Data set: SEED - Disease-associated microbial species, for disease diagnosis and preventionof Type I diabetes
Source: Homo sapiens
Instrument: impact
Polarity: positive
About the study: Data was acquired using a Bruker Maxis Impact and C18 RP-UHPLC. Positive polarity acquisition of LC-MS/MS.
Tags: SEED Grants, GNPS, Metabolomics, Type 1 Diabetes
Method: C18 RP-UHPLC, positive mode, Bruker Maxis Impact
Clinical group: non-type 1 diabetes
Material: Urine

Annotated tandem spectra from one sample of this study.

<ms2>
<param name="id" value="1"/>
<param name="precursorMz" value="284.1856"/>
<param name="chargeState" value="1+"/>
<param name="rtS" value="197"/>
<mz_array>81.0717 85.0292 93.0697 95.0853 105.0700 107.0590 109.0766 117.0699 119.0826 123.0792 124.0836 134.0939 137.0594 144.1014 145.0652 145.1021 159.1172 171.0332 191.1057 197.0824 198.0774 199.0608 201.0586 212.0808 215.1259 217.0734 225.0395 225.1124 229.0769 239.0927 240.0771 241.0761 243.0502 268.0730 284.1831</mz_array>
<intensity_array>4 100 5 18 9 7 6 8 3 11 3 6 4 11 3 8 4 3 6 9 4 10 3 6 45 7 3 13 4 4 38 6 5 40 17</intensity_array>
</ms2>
Lipid: CAR 8:2 (C15H25NO4, [M+H]+). The chain is known only by its carbons and double bonds.
Peaks:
  284.1831 precursor
  225.1124 C12H17O4+ (C3H9N lost)
  191.1057 C12H15O2+ (C3H11NO2 lost)
  159.1172 C12H15+
  145.1021 C11H13+
  144.1014 C7H14NO2+
  117.0699 C9H9+
  105.0700 C8H9+
  95.0853 C7H11+
  93.0697 C7H9+
  85.0292 C4H5O2+

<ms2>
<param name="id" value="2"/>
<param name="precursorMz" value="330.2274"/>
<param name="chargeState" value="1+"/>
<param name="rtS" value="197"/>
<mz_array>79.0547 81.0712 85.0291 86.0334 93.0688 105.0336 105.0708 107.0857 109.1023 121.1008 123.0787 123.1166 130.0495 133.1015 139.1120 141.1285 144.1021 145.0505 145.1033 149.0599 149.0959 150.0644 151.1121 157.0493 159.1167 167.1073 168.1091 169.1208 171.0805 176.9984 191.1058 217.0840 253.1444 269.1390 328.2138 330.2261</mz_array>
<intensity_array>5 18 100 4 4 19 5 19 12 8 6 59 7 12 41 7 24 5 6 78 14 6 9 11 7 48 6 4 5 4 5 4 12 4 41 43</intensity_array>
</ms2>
acylcarnitine; CAR 10:1;O; C17H31NO5; [M+H]+.
Peaks:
  330.2261 precursor
  253.1444 C14H21O4+ (C3H11NO lost)
  171.0805 C12H11O+
  167.1073 C10H15O2+
  159.1167 C12H15+
  157.0493 C7H9O4+
  151.1121 C10H15O+
  149.0959 C10H13O+
  149.0599 C9H9O2+
  145.0505 C6H9O4+
  144.1021 C7H14NO2+
  139.1120 C9H15O+
  133.1015 C10H13+
  130.0495 C5H8NO3+
  123.1166 C9H15+
  121.1008 C9H13+
  107.0857 C8H11+
  105.0708 C8H9+
  105.0336 C7H5O+
  85.0291 C4H5O2+
  79.0547 C6H7+

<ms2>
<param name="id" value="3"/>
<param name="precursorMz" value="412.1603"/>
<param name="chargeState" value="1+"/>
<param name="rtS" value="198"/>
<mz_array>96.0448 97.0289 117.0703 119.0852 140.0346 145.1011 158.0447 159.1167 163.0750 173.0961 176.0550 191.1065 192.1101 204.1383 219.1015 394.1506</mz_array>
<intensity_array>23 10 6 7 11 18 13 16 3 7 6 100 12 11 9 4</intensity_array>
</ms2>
C19H26NO9+; most likely C19H25NO9 as [M+H]+. No structure assigned. (p = 0.96).
Peaks:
  219.1015 C13H15O3+
  204.1383 C13H18NO+
  191.1065 C12H15O2+
  176.0550 C6H10NO5+
  173.0961 C12H13O+
  159.1167 C12H15+
  158.0447 C6H8NO4+
  145.1011 C11H13+
  140.0346 C6H6NO3+
  119.0852 C9H11+
  117.0703 C9H9+
  97.0289 C5H5O2+
  96.0448 C5H6NO+

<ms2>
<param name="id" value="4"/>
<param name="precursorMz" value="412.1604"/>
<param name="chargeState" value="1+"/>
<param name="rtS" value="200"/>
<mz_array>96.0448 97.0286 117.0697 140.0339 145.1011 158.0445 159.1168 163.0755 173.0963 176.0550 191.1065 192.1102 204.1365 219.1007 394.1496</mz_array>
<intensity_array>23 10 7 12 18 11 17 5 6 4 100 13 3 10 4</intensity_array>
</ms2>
C19H26NO9+; most likely C19H25NO9 as [M+H]+. No structure assigned. (p = 0.96).
Peaks:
  219.1007 C13H15O3+
  191.1065 C12H15O2+
  173.0963 C12H13O+
  163.0755 C10H11O2+
  159.1168 C12H15+
  158.0445 C6H8NO4+
  145.1011 C11H13+
  140.0339 C6H6NO3+
  117.0697 C9H9+
  97.0286 C5H5O2+
  96.0448 C5H6NO+

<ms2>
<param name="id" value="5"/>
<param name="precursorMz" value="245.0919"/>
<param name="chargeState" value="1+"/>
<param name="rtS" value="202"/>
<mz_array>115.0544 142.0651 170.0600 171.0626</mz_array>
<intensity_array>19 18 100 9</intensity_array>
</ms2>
C13H13N2O3+; most likely C13H12N2O3 as [M+H]+. No structure assigned. (p = 1.00).
Peaks:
  170.0600 C11H8NO+ (C2H5NO2 lost)
  142.0651 C10H8N+
  115.0544 C9H7+
Structure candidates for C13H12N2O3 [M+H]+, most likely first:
  0.30 Indolyl-3-acryloylglycine, O=C(O)CNC(=O)C=Cc1c[nH]c2ccccc12
  0.18 2-[3-(1H-indol-2-yl)prop-2-enoylamino]acetic acid, O=C(O)CNC(=O)C=Cc1cc2ccccc2[nH]1
  0.52 not listed

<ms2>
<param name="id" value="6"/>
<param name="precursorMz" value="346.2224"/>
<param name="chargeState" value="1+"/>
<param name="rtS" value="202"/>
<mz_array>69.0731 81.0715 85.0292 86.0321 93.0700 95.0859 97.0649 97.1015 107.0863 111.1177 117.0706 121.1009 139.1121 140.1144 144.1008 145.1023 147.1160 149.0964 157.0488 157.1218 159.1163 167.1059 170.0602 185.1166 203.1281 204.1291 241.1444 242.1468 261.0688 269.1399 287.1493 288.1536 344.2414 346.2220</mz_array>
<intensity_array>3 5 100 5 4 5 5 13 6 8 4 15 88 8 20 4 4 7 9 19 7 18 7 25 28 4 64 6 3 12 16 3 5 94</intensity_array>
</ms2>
Level 3: CAR 10:1;O2 | C17H31NO6 | [M+H]+.
Peaks:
  346.2220 precursor
  287.1493 C14H23O6+ (C3H9N lost)
  269.1399 C14H21O5+ (C3H11NO lost)
  241.1444 C13H21O4+
  203.1281 C10H19O4+
  185.1166 C10H17O3+
  170.0602 C11H8NO+
  167.1059 C10H15O2+
  159.1163 C12H15+
  157.1218 C9H17O2+
  157.0488 C7H9O4+
  149.0964 C10H13O+
  147.1160 C11H15+
  139.1121 C9H15O+
  121.1009 C9H13+
  111.1177 C8H15+
  107.0863 C8H11+
  97.1015 C7H13+
  97.0649 C6H9O+
  95.0859 C7H11+
  93.0700 C7H9+
  85.0292 C4H5O2+

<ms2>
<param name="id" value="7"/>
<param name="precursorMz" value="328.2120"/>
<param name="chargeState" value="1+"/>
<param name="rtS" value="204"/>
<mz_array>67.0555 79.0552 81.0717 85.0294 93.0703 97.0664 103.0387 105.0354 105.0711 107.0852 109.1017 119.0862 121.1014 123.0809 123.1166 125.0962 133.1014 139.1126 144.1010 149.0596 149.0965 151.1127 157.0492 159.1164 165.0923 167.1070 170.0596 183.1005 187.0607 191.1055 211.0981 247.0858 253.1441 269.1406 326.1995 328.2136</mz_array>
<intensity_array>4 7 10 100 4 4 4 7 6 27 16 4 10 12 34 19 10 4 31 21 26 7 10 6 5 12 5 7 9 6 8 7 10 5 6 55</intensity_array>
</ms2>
Fragments are those of a acylcarnitine. Mass fits CAR 10:2;O, C17H29NO5, as [M+H]+.
Peaks:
  328.2136 precursor
  253.1441 C14H21O4+ (C3H9NO lost)
  187.0607 C8H11O5+
  170.0596 C11H8NO+
  167.1070 C10H15O2+
  159.1164 C12H15+
  157.0492 C7H9O4+
  151.1127 C10H15O+
  149.0965 C10H13O+
  149.0596 C9H9O2+
  133.1014 C10H13+
  125.0962 C8H13O+
  123.1166 C9H15+
  123.0809 C8H11O+
  121.1014 C9H13+
  109.1017 C8H13+
  107.0852 C8H11+
  103.0387 C4H7O3+
  85.0294 C4H5O2+
  79.0552 C6H7+

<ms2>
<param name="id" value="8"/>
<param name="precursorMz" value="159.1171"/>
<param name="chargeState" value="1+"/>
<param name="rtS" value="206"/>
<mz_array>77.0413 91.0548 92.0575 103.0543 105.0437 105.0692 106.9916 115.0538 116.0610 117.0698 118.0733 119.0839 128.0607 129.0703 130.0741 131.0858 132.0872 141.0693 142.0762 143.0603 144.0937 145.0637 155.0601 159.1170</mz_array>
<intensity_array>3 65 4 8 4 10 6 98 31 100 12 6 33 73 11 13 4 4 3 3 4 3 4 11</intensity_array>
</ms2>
Ion formula C12H15+; adduct and structure open. (p = 1.00).
Peaks:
  159.1170 precursor
  131.0858 C10H11+ (C2H4 lost)
  129.0703 C10H9+ (C2H6 lost)
  117.0698 C9H9+ (C3H6 lost)
  115.0538 C9H7+ (C3H8 lost)
  105.0692 C8H9+ (C4H6 lost)
  103.0543 C8H7+ (C4H8 lost)
  91.0548 C7H7+ (C5H8 lost)
